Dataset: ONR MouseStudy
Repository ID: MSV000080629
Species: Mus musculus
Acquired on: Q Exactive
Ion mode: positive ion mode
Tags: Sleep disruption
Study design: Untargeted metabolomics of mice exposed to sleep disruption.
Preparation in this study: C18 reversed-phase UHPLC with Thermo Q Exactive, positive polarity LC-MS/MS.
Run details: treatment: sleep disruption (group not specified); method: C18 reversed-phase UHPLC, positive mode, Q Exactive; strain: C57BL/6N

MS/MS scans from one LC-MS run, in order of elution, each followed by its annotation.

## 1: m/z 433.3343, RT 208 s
m/z 81.070   99% (C6H9+), 95.086   93% (C7H11+), 102.055   70%, 107.085   83% (C8H11+), 109.101   70% (C8H13+), 120.066   81%, 159.117   61% (C12H15+), 253.195   61%, 397.311   100% (C27H41O2+ (2 H2O lost)), 415.322   67% (C27H43O3+ (H2O lost))
Assignment: Ion formula C27H45O4+; adduct and structure open. Likely class: Steroids and steroid derivatives.

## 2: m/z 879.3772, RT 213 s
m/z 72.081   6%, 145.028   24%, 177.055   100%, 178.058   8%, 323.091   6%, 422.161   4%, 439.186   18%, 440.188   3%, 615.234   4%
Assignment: Not annotated.

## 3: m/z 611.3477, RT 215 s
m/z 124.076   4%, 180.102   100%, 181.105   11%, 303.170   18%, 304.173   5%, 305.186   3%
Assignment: Unassigned.

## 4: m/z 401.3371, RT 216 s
m/z 72.081   61% (C4H10N+), 81.070   14% (C6H9+), 95.085   19% (C7H11+), 109.101   15% (C8H13+), 121.101   10%, 348.289   12% (C22H38NO2+ (2 H2O + NH3 lost)), 365.317   10% (C22H41N2O2+ (2 H2O lost)), 366.299   23% (C22H40NO3+ (H2O + NH3 lost)), 383.328   20% (C22H43N2O3+ (H2O lost)), 401.338   100% (C22H45N2O4+ (precursor))
Assignment: Likely formula C22H44N2O4 ([M+H]+, ion C22H45N2O4+).

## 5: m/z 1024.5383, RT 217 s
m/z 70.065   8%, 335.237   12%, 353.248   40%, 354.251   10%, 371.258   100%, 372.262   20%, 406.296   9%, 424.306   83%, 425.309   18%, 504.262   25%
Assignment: Unknown.

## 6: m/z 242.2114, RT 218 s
m/z 81.070   11% (C6H9+ (C8H19NO2 lost)), 95.086   3%, 109.101   3%, 123.117   44% (C9H15+ (C5H13NO2 lost)), 151.112   7%, 182.190   100% (C12H24N+ (C2H4O2 lost)), 183.194   14%, 187.133   3%, 225.147   3%, 242.211   97% (C14H28NO2+ (precursor))
Assignment: Likely formula C14H27NO2 ([M+H]+, ion C14H28NO2+).

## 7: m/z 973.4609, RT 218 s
m/z 157.101   7% (C12H13+), 335.236   6% (C24H31O+), 353.248   64% (C24H33O2+), 354.251   11%, 355.263   87% (C24H35O2+), 356.270   7%, 371.258   100% (C24H35O3+), 372.261   18%, 373.274   64% (C24H37O3+), 408.309   13%
Assignment: Ion formula C48H77O16S2+; adduct and structure open. Likely class: Steroids and steroid derivatives. Another ion of the same compound would help confirm this.

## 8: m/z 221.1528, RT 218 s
m/z 81.070   37% (C6H9+ (C8H12O2 lost)), 95.086   26% (C7H11+ (C7H10O2 lost)), 105.070   29% (C8H9+ (C6H12O2 lost)), 107.085   33% (C8H11+ (C6H10O2 lost)), 109.065   37% (C7H9O+ (C7H12O lost)), 123.081   27% (C8H11O+ (C6H10O lost)), 175.148   45% (C13H19+ (CH2O2 lost)), 185.132   100% (C14H17+ (2 H2O lost)), 203.143   41% (C14H19O+ (H2O lost)), 221.154   66% (C14H21O2+ (precursor))
Assignment: Ion formula C14H21O2+; adduct and structure open.

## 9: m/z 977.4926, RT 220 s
m/z 213.164   5% (C16H21+), 227.179   3%, 241.195   3%, 245.153   3%, 319.242   3%, 337.252   5% (C24H33O+), 355.263   100% (C24H35O2+), 356.266   22%, 373.274   77% (C24H37O3+), 374.277   16%
Assignment: Ion formula C48H81O16S2+; adduct and structure open. Likely class: Steroids and steroid derivatives.
Chance of each structure for C24H40O8S [2M+H]+: Cholic acid 3-sulfate, CC(CCC(=O)O)C1CCC2C3C(O)CC4CC(OS(=O)(=O)O)CCC4(C)C3CC(O)C12C (0.13); something else (0.87)

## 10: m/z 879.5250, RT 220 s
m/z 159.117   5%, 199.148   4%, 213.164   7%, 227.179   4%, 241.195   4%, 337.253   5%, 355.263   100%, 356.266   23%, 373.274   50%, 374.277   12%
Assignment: No annotation.

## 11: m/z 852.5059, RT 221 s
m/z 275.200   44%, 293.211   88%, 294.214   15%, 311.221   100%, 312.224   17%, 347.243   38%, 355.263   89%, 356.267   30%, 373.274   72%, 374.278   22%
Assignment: Unassigned.

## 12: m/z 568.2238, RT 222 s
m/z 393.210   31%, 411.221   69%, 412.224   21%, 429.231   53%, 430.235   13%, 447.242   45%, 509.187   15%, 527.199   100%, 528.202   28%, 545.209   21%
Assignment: No confident match or formula.

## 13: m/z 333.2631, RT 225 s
m/z 67.055   38% (C5H7+), 81.070   79% (C6H9+), 95.086   83% (C7H11+), 109.101   54% (C8H13+), 121.101   26%, 123.117   31% (C9H15+), 135.117   22% (C10H15+ (C8H22O5 lost)), 261.221   34% (C18H29O+ (H8O4 lost)), 279.231   100% (C18H31O2+ (3 H2O lost)), 280.235   24%
Assignment: Likely formula C18H36O5 ([M+H]+, ion C18H37O5+). Likely class: Fatty Acyls.
Chance of each structure for C18H36O5 [M+H]+: CCCCCC(O)C(O)CC(O)CCCCCCCCC(=O)O (in silico) (0.05); 9,10,13-trihydroxystearic acid, CCCCCC(O)CCC(O)C(O)CCCCCCCC(=O)O (0.04); 9,12,13-trihydroxyoctadecanoic acid, CCCCCC(O)C(O)CCC(O)CCCCCCCC(=O)O (in silico) (0.03); something else (0.88)

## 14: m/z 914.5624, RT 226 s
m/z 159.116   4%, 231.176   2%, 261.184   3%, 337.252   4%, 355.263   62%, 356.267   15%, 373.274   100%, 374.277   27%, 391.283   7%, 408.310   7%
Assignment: Unknown.

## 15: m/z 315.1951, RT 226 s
m/z 95.086   8% (C7H11+), 175.112   9% (C12H15O+ (C8H12O2 lost)), 195.117   24% (C15H15+ (C5H12O3 lost)), 213.127   8% (C15H17O+ (C5H10O2 lost)), 251.179   52% (C19H23+ (CH2O2 + H2O lost)), 252.182   12%, 269.190   100% (C19H25O+ (CH2O2 lost)), 270.193   24%, 297.184   12% (C20H25O2+ (H2O lost)), 315.195   18% (C20H27O3+ (precursor))
Assignment: Ion formula C20H27O3+; adduct and structure open. Likely class: Prenol lipids.

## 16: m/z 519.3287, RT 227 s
m/z 95.086   67% (C7H11+), 119.086   75% (C9H11+), 133.101   63%, 145.101   70% (C11H13+), 159.117   92% (C12H15+), 173.132   83% (C13H17+), 175.148   97% (C13H19+), 187.148   100% (C14H19+), 233.154   61% (C15H21O2+), 501.321   73% (C30H45O6+ (H2O lost))
Assignment: Tentative composition C30H47O7+.

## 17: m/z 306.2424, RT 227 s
m/z 69.070   3% (C5H9+), 80.050   22% (C5H6N+), 81.070   3% (C6H9+), 83.086   2% (C6H11+), 95.086   3% (C7H11+), 109.101   2% (C8H13+ (C11H19NO2 lost)), 121.101   2%, 147.044   7% (C9H7O2+ (C10H25N lost)), 180.102   5% (C10H14NO2+ (C9H18 lost)), 306.242   100% (C19H32NO2+ (precursor))
Assignment: Ion formula C19H32NO2+; adduct and structure open.

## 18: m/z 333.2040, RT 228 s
m/z 81.070   22% (C6H9+), 91.054   43% (C7H7+), 95.086   26% (C7H11+), 109.101   21% (C8H13+), 251.179   31% (C19H23+ (CH6O4 lost)), 269.190   100% (C19H25O+ (CH2O2 + H2O lost)), 270.193   25%, 287.200   27% (C19H27O2+ (CH2O2 lost)), 315.195   64% (C20H27O3+ (H2O lost)), 333.205   84% (C20H29O4+ (precursor))
Assignment: Likely formula C20H28O4 ([M+H]+, ion C20H29O4+).

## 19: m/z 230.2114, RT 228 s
m/z 69.070   56% (C5H9+ (C8H19NO2 lost)), 81.070   38% (C6H9+ (C7H19NO2 lost)), 83.086   51% (C6H11+ (C7H17NO2 lost)), 95.086   49% (C7H11+ (C6H17NO2 lost)), 97.101   56% (C7H13+ (C6H15NO2 lost)), 107.086   29% (C8H11+ (C5H17NO2 lost)), 121.101   52%, 135.117   31% (C10H15+ (C3H13NO2 lost)), 177.164   100% (C13H21+ (2 H2O + NH3 lost)), 195.174   52% (C13H23O+ (H2O + NH3 lost))
Assignment: Ion formula C13H28NO2+; adduct and structure open. Likely class: Fatty Acyls.

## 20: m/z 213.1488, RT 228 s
m/z 67.055   38% (C5H7+ (C7H14O3 lost)), 69.070   59% (C5H9+ (C7H12O3 lost)), 81.070   64% (C6H9+ (C6H12O3 lost)), 83.086   66% (C6H11+ (C6H10O3 lost)), 93.070   58% (C7H9+ (C5H12O3 lost)), 95.086   32% (C7H11+ (C5H10O3 lost)), 107.086   42% (C8H11+ (C4H10O3 lost)), 121.101   33%, 149.133   100% (C11H17+ (CH2O2 + H2O lost)), 167.143   29% (C11H19O+ (CH2O2 lost))
Assignment: Ion formula C12H21O3+; adduct and structure open.

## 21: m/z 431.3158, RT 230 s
m/z 81.070   12% (C6H9+), 95.085   18% (C7H11+), 107.085   16% (C8H11+), 145.101   15% (C11H13+), 147.117   12% (C11H15+), 159.117   17% (C12H15+), 213.164   14% (C16H21+), 227.179   12% (C17H23+), 413.305   100% (C27H41O3+ (H2O lost)), 414.308   35%
Assignment: Ion formula C27H43O4+; adduct and structure open. Likely class: Steroids and steroid derivatives.

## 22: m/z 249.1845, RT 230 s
m/z 67.055   21% (C5H7+ (C11H18O2 lost)), 79.054   27% (C6H7+ (C10H18O2 lost)), 81.070   23% (C6H9+ (C10H16O2 lost)), 93.070   49% (C7H9+ (C9H16O2 lost)), 95.085   21% (C7H11+ (C9H14O2 lost)), 107.086   37% (C8H11+ (C8H14O2 lost)), 121.101   86%, 135.117   29% (C10H15+ (C6H10O2 lost)), 137.096   19% (C9H13O+ (C7H12O lost)), 249.185   100% (C16H25O2+ (precursor))
Assignment: Ion formula C16H25O2+; adduct and structure open.

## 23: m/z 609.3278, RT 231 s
m/z 108.081   7% (C7H10N+), 148.076   27% (C9H10NO+), 150.091   17% (C9H12NO+), 166.086   100% (C9H12NO2+), 167.090   14%, 168.102   58% (C9H14NO2+), 273.159   8% (C16H21N2O2+), 275.175   9% (C16H23N2O2+), 291.170   25% (C16H23N2O3+), 293.185   27% (C16H25N2O3+)
Assignment: Ion formula C33H45N4O7+; adduct and structure open. Likely class: Tetrapyrroles and derivatives.

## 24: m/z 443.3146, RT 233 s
m/z 81.070   74% (C6H9+), 95.085   99% (C7H11+), 107.085   100% (C8H11+), 119.085   70% (C9H11+), 121.101   72%, 147.117   69% (C11H15+), 159.117   63% (C12H15+), 161.133   76% (C12H17+), 173.132   80% (C13H17+), 425.305   83% (C28H41O3+ (H2O lost))
Assignment: Ion formula C28H43O4+; adduct and structure open.

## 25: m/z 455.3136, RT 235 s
m/z 95.086   65% (C7H11+), 119.085   54% (C9H11+), 145.101   53% (C11H13+), 159.117   55% (C12H15+), 161.096   51%, 161.133   55% (C12H17+), 173.133   68% (C13H17+), 175.148   53% (C13H19+), 187.148   61% (C14H19+), 189.127   100% (C13H17O+)
Assignment: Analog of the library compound (C=C(C)C1CCC2(C(=O)O)CCC3(C)C(CCC4C5(C)CCC(=O)C(C)(C)C5C(O)CC43C)C12); mass difference -16.0313, -CH4. That gives C29H42O4 ([M+H]+). The link is tentative.

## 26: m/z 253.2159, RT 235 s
m/z 69.070   100% (C5H9+ (C11H20O2 lost)), 81.070   75% (C6H9+ (C10H20O2 lost)), 83.086   96% (C6H11+ (C10H18O2 lost)), 95.086   85% (C7H11+ (C9H18O2 lost)), 97.101   90% (C7H13+ (C9H16O2 lost)), 109.101   45% (C8H13+ (C8H16O2 lost)), 121.101   60%, 135.117   60% (C10H15+ (C6H14O2 lost)), 217.195   75% (C16H25+ (2 H2O lost)), 235.206   47% (C16H27O+ (H2O lost))
Assignment: Ion formula C16H29O2+; adduct and structure open. Likely class: Fatty Acyls.

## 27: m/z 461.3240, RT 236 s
m/z 81.070   79% (C6H9+), 95.085   100% (C7H11+), 107.086   74% (C8H11+), 109.101   75% (C8H13+), 119.086   70% (C9H11+), 121.101   78%, 147.117   71% (C11H15+), 159.117   96% (C12H15+), 161.133   78% (C12H17+), 173.133   72% (C13H17+)
Assignment: Ion formula C28H45O5+; adduct and structure open.

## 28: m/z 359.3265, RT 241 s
m/z 72.081   63% (C4H10N+), 81.070   18% (C6H9+), 95.085   23% (C7H11+), 109.101   15% (C8H13+), 202.144   50% (C10H20NO3+ (C10H23N lost)), 324.289   94% (C20H38NO2+ (H2O + NH3 lost)), 325.293   25%, 341.316   100% (C20H41N2O2+ (H2O lost)), 342.323   28%, 359.327   76% (C20H43N2O3+ (precursor))
Assignment: Likely formula C20H42N2O3 ([M+H]+, ion C20H43N2O3+).
Chance of each structure for C20H42N2O3 [M+H]+: NCCCCNC(=O)CCCCCCCCC(O)CCCCCCO (in silico) (0.09); NCCCCNC(=O)CCCCCCCC(O)CCCCCCCO (in silico) (0.07); something else (0.84)

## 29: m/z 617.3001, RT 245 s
m/z 146.060   52% (C9H8NO+), 164.070   46% (C9H10NO2+), 166.086   28% (C9H12NO2+), 180.102   46% (C10H14NO2+), 265.133   88% (C17H17N2O+), 285.159   40% (C17H21N2O2+), 311.139   82% (C18H19N2O3+), 312.142   30%, 430.212   100% (C26H28N3O3+ (C8H13NO4 lost)), 431.217   29%
Assignment: Likely formula C34H40N4O7 ([M+H]+, ion C34H41N4O7+).
Chance of each structure for C34H40N4O7 [M+H]+: C=CC1=C(C)C(Cc2[nH]c(C3c4[nH]c(Cc5[nH]c(C=O)c(C)c5CC)c(C)c4C(O)C3C(=O)O)c(CCC(=O)O)c2C)NC1=O (in silico) (0.11); something else (0.89)

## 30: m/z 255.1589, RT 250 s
m/z 57.070   9% (C4H9+ (C10H14O4 lost)), 109.101   17% (C8H13+ (C6H10O4 lost)), 137.096   6% (C9H13O+ (C5H10O3 lost)), 139.075   13% (C8H11O2+ (C6H12O2 lost)), 149.132   11% (C11H17+ (C3H6O4 lost)), 151.148   11% (C11H19+ (C3H4O4 lost)), 167.143   7% (C11H19O+ (C3H4O3 lost)), 195.138   100% (C12H19O2+ (C2H4O2 lost)), 196.141   15%, 255.159   9% (C14H23O4+ (precursor))
Assignment: Likely formula C14H22O4 ([M+H]+, ion C14H23O4+).

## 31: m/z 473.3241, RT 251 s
m/z 95.086   83% (C7H11+), 97.065   69% (C6H9O+), 107.086   65% (C8H11+), 121.101   69%, 133.101   69%, 147.117   67% (C11H15+), 159.117   100% (C12H15+), 161.133   94% (C12H17+), 173.132   81% (C13H17+), 473.324   68% (C29H45O5+ (precursor))
Assignment: Ion formula C29H45O5+; adduct and structure open.

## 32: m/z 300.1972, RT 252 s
m/z 67.055   17% (C5H7+), 79.054   28% (C6H7+), 81.070   33% (C6H9+), 93.070   45% (C7H9+), 95.085   27% (C7H11+), 107.086   32% (C8H11+ (C8H19NO2S lost)), 121.101   35%, 161.133   17% (C12H17+ (C4H13NO2S lost)), 163.148   100% (C12H19+ (C4H11NO2S lost)), 283.172   45% (C16H27O2S+ (NH3 lost))
Assignment: Ion formula C16H30NO2S+; adduct and structure open.

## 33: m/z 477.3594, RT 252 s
m/z 95.086   76% (C7H11+), 107.086   57% (C8H11+), 119.086   60% (C9H11+), 145.101   63% (C11H13+), 159.117   66% (C12H15+), 161.133   69% (C12H17+), 173.133   100% (C13H17+), 175.149   71% (C13H19+), 187.148   59% (C14H19+), 383.295   54% (C26H39O2+ (C3H10O3 lost))
Assignment: Best formula C29H48O5 as [M+H]+; not identified further.

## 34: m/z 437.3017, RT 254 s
m/z 95.085   39% (C7H11+), 119.086   33% (C9H11+), 145.101   32% (C11H13+), 159.117   100% (C12H15+), 161.132   31% (C12H17+), 173.132   34% (C13H17+), 175.148   54% (C13H19+), 185.132   32% (C14H17+), 187.148   78% (C14H19+), 437.304   62% (C29H41O3+ (precursor))
Assignment: Ion formula C29H41O3+; adduct and structure open.

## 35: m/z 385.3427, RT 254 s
m/z 72.081   55% (C4H10N+), 81.070   9% (C6H9+), 95.085   12% (C7H11+), 107.086   6% (C8H11+), 121.101   9%, 350.305   76% (C22H40NO2+ (H2O + NH3 lost)), 351.309   20%, 367.333   100% (C22H43N2O2+ (H2O lost)), 368.337   27%, 385.343   44% (C22H45N2O3+ (precursor))
Assignment: Likely formula C22H44N2O3 ([M+H]+, ion C22H45N2O3+).

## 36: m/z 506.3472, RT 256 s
m/z 95.086   60% (C7H11+), 119.086   52% (C9H11+), 121.101   53%, 159.117   67% (C12H15+), 161.133   70% (C12H17+), 173.133   80% (C13H17+), 175.148   100% (C13H19+), 187.148   58% (C14H19+), 191.143   57% (C13H19O+), 425.304   48% (C28H41O3+ (CH7NO3 lost))
Assignment: Ion formula C29H48NO6+; adduct and structure open.

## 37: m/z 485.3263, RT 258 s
m/z 95.085   60% (C7H11+), 145.101   60% (C11H13+), 159.117   59% (C12H15+), 161.133   63% (C12H17+), 173.132   100% (C13H17+), 175.148   59% (C13H19+), 187.148   100% (C14H19+), 201.164   70% (C15H21+), 233.154   89% (C15H21O2+), 247.169   58%
Assignment: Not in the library, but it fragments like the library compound (C=C(C)C1CCC2(C(=O)O)CCC3(C)C(CCC4C5(C)CCC(=O)C(C)(C)C5C(O)CC43C)C12) offset by +13.9793 = +O -H2. Ion C30H45O5+, neutral C30H44O5. Suggests CH2 oxidized to a carbonyl. The formula is firmer than the structure.

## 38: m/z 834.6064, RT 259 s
m/z 206.118   5% (C12H16NO2+), 213.163   4%, 319.241   5% (C24H31+), 337.253   6% (C24H33O+), 355.263   100% (C24H35O2+), 356.267   22%, 373.274   60% (C24H37O3+), 374.277   13%, 391.284   4%, 426.321   12% (C24H44NO5+)
Assignment: Ion formula C48H84NO10+; adduct and structure open.
